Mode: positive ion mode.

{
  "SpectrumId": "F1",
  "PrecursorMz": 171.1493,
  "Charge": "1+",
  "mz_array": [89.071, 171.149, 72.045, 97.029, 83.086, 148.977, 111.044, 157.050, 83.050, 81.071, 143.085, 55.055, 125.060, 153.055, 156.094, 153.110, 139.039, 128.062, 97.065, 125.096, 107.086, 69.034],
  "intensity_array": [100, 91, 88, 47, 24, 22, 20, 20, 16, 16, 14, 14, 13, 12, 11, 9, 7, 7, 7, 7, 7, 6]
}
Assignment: Fragments: 89.071 C3H9N2O+, 83.086 C6H11+, 72.045 C3H6NO+. Likely formula C9H18N2O ([M+H]+, ion C9H19N2O+). Confidence 0.91. It comes off at 2.5 min.

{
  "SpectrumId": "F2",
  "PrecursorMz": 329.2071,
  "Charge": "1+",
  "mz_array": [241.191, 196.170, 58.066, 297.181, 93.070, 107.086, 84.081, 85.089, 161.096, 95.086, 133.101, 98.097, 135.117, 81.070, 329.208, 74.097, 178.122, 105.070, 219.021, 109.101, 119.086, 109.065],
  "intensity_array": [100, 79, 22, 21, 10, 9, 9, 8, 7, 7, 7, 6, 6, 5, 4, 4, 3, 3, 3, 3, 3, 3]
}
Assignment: Ion formula probably C16H29N2O5+. Another ion of the same compound would help confirm this. Confidence 0.70. It comes off at 2.4 min.

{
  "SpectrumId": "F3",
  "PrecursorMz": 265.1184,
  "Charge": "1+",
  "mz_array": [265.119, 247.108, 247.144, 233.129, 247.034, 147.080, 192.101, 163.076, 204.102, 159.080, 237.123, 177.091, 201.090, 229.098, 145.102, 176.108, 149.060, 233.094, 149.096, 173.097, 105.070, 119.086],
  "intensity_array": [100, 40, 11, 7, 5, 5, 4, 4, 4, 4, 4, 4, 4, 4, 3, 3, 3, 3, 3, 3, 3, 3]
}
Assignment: Composition C13H17N2O4+; not identified further. Confidence 0.99. It comes off at 2.2 min.

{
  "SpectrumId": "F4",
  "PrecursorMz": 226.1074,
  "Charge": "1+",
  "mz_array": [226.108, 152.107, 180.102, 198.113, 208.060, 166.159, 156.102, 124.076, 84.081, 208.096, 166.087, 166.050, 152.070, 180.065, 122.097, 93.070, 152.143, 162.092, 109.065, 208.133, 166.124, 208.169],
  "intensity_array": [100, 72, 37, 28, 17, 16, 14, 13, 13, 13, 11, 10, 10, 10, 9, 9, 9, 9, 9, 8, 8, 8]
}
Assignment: Composition C11H16NO4+; not identified further. Confidence 1.00. It comes off at 2.0 min.

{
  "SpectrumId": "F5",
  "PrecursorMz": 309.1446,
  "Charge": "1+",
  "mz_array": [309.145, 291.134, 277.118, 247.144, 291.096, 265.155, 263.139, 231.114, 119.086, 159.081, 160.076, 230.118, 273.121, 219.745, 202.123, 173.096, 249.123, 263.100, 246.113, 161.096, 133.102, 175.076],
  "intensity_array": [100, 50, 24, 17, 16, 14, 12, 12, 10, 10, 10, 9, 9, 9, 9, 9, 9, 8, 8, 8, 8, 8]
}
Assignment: Composition C15H21N2O5+; not identified further. Confidence 0.99. It comes off at 2.3 min.

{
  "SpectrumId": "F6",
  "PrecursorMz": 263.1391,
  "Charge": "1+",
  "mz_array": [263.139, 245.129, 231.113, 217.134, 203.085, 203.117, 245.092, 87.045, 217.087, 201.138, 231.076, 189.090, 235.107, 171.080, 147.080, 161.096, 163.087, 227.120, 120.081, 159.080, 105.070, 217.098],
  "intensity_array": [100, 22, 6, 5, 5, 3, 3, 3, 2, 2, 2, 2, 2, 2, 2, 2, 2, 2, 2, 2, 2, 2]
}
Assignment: Assigned ions: 245.129 C14H17N2O2+, 231.113 C13H15N2O2+. Composition C14H19N2O3+; not identified further. Confidence 0.99. It comes off at 2.1 min.

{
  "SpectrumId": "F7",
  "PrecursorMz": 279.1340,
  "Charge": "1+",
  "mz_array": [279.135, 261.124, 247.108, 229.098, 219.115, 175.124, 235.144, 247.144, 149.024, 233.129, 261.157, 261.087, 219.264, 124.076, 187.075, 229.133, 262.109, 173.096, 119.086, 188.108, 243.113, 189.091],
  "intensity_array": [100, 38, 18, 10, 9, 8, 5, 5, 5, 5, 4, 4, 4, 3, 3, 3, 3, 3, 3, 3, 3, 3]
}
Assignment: Composition C14H19N2O4+; not identified further. Confidence 0.95. It comes off at 1.9 min.

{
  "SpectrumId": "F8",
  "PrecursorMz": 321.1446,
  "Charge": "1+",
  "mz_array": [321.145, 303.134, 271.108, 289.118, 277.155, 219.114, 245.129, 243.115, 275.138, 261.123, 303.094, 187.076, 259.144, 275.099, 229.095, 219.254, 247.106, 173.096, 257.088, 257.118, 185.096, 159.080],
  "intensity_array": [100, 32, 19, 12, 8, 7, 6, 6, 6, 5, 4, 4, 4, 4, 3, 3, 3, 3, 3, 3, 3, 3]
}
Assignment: Peaks explained: 303.134 C16H19N2O4+, 271.108 C15H15N2O3+. Composition C16H21N2O5+; not identified further. Confidence 0.97. It comes off at 2.3 min.

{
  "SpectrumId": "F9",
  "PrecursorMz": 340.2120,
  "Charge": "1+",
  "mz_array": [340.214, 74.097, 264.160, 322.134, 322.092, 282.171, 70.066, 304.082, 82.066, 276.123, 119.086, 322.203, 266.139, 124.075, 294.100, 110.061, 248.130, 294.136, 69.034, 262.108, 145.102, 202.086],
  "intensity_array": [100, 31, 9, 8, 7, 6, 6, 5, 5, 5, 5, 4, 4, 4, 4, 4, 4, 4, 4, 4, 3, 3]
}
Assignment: Composition C18H30NO5+; not identified further. Confidence 0.95. It comes off at 2.3 min.

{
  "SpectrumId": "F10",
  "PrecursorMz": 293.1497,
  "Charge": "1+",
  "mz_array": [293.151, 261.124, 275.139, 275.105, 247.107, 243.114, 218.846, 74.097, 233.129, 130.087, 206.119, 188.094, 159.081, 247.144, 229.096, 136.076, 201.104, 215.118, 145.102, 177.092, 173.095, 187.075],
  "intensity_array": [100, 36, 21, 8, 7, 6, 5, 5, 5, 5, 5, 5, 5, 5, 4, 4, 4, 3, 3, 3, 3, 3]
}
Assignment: Composition C15H21N2O4+; not identified further. Confidence 0.99. It comes off at 2.1 min.

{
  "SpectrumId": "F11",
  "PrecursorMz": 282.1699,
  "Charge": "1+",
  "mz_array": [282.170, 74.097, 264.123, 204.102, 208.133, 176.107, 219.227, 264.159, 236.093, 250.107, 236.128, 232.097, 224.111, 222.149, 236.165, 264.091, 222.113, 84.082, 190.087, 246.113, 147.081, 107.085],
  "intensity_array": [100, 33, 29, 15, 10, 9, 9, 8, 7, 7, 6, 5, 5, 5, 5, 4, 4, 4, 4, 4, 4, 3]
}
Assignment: Composition C15H24NO4+; not identified further. Confidence 0.99. It comes off at 1.9 min.

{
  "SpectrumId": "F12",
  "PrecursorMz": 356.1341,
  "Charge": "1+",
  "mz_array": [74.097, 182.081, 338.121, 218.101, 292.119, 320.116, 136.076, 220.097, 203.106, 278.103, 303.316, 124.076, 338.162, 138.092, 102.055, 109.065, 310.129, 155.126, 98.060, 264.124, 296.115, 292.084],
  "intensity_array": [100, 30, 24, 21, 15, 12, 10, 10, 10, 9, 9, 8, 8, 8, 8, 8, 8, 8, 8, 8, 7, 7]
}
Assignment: Composition C16H22NO8+; not identified further. Confidence 0.98. It comes off at 2.5 min.

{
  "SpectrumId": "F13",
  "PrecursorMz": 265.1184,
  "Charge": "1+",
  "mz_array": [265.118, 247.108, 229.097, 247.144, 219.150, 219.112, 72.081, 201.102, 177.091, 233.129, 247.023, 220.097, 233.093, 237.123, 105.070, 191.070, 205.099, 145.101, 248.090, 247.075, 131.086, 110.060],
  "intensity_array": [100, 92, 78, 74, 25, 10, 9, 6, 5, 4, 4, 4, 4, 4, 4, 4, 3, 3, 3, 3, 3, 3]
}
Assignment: Composition C13H17N2O4+; not identified further. Confidence 0.99. It comes off at 1.9 min.

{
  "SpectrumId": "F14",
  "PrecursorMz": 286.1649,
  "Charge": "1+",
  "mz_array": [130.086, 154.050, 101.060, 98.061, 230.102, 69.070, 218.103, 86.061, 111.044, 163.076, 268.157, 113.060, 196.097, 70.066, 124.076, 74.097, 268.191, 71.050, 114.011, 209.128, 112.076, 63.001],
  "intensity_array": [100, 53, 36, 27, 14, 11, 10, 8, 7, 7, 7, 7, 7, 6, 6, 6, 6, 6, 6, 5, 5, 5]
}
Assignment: Assigned ions: 154.050 C7H8NO3+, 130.086 C6H12NO2+, 101.060 C5H9O2+. Composition C14H24NO5+; not identified further. Confidence 0.97. It comes off at 2.0 min.

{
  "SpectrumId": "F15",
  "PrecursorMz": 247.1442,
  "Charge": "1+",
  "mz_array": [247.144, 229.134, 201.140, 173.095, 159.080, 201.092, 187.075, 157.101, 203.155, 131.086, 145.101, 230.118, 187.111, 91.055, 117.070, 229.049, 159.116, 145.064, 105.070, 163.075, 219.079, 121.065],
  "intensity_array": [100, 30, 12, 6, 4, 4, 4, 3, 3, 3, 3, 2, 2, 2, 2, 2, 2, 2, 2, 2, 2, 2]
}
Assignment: Composition C14H19N2O2+; not identified further. Confidence 0.98. It comes off at 2.3 min.

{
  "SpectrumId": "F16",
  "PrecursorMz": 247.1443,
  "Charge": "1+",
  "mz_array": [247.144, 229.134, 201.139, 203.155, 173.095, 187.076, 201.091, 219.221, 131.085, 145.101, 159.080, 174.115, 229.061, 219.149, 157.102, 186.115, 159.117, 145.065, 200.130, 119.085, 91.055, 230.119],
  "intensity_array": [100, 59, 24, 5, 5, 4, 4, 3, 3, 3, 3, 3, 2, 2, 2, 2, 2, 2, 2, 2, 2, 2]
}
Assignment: Composition C14H19N2O2+; not identified further. Confidence 1.00. It comes off at 2.3 min.

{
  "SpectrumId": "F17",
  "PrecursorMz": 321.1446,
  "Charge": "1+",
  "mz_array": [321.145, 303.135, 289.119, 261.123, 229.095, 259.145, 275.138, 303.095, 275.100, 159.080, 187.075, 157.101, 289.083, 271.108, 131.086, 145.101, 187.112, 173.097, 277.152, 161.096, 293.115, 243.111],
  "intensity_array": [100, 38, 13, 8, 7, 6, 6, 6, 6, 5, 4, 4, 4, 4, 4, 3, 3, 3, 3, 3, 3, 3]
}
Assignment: Composition C16H21N2O5+; not identified further. Confidence 0.99. It comes off at 2.2 min.

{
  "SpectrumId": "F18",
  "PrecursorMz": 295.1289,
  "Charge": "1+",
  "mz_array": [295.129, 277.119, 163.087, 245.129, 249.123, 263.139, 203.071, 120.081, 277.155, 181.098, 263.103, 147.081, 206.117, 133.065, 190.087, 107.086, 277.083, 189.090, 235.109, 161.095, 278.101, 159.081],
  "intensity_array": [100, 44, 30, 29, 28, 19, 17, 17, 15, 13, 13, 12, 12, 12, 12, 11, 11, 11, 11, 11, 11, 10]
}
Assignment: Likely formula C14H18N2O5 ([M+H]+, ion C14H19N2O5+). Confidence 0.84. It comes off at 2.0 min.
Ranked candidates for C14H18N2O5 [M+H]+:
- NC(=O)CCC(NC(Cc1ccccc1)C(=O)O)C(=O)O: 14%
- none of these: 86%

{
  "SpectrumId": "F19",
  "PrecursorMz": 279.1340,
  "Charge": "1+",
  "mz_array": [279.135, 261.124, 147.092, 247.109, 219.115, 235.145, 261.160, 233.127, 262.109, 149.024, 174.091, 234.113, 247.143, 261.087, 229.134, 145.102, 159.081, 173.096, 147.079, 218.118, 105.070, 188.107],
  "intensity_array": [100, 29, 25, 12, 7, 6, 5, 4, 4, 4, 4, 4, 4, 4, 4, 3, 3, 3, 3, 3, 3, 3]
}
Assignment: Fragment formulas: 262.109 C14H16NO4+, 261.124 C14H17N2O3+, 247.109 C13H15N2O3+, 235.145 C13H19N2O2+, 149.024 C8H5O3+, 147.092 C9H11N2+. Composition C14H19N2O4+; not identified further. Confidence 0.95. It comes off at 2.0 min.

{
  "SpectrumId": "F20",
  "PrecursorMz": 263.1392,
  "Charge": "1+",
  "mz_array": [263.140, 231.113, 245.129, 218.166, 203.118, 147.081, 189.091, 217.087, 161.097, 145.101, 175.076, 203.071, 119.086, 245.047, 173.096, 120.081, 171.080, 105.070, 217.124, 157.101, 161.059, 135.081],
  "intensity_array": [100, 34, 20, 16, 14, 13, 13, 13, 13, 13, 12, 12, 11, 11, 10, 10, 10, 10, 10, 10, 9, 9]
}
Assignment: Composition C14H19N2O3+; not identified further. Confidence 0.98. It comes off at 2.5 min.

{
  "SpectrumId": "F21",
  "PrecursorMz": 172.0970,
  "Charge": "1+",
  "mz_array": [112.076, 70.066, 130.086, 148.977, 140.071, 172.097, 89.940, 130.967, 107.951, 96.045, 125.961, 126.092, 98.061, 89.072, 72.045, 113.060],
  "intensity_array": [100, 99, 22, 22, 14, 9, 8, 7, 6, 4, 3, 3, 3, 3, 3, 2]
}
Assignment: Composition C8H14NO3+; not identified further. Confidence 1.00. It comes off at 2.3 min.

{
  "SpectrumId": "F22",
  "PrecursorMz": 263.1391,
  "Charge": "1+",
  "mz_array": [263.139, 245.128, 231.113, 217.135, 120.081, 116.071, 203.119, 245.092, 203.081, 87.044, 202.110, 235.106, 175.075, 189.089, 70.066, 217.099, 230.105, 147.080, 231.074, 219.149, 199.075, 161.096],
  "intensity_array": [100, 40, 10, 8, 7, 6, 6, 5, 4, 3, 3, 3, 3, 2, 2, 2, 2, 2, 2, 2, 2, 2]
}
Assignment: Composition C14H19N2O3+; not identified further. Confidence 1.00. It comes off at 2.0 min.

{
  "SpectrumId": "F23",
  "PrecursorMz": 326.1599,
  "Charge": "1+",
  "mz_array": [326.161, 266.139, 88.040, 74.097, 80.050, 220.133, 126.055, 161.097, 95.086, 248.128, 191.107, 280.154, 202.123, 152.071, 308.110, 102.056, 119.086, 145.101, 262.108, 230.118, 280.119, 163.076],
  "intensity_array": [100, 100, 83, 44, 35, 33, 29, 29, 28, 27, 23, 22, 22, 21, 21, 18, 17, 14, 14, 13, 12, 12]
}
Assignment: Peaks explained: 266.139 C14H20NO4+, 88.040 C3H6NO2+, 80.050 C5H6N+, 74.097 C4H12N+. Likely formula C16H23NO6 ([M+H]+, ion C16H24NO6+). Likely class: Carboxylic acids and derivatives. Confidence 0.93. It comes off at 2.3 min.

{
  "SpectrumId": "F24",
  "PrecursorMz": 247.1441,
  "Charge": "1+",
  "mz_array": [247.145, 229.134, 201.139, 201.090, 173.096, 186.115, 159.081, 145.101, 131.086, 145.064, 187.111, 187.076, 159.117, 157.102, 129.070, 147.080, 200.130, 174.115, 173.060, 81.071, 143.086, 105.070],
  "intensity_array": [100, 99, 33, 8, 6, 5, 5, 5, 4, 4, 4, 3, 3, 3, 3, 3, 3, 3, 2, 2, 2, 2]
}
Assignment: Main product ions: 229.134 C14H17N2O+, 201.139 C13H17N2+. Composition C14H19N2O2+; not identified further. Confidence 0.99. It comes off at 2.4 min.

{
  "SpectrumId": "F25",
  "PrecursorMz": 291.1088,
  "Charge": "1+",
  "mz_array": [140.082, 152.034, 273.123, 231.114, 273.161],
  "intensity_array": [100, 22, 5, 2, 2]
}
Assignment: Ion formula probably C13H15N4O4+. Confidence 0.62. It comes off at 2.1 min.

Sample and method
Source given for the study: environmental samples
Instrument: Q Exactive HF
Preparation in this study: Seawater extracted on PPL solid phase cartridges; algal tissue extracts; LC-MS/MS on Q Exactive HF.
Study design: Non-targeted LC-MS/MS of dissolved organic matter from kelp forest seawater (solid phase extracts) and of algal extracts from two sites. Water was sampled at benthos and mid-water positions along a series of numbered positions.
Setting: kelp forest site 1
Water position: Mid_water
Material: seawater dissolved organic matter
Extract: PPL solid phase extraction
Dataset: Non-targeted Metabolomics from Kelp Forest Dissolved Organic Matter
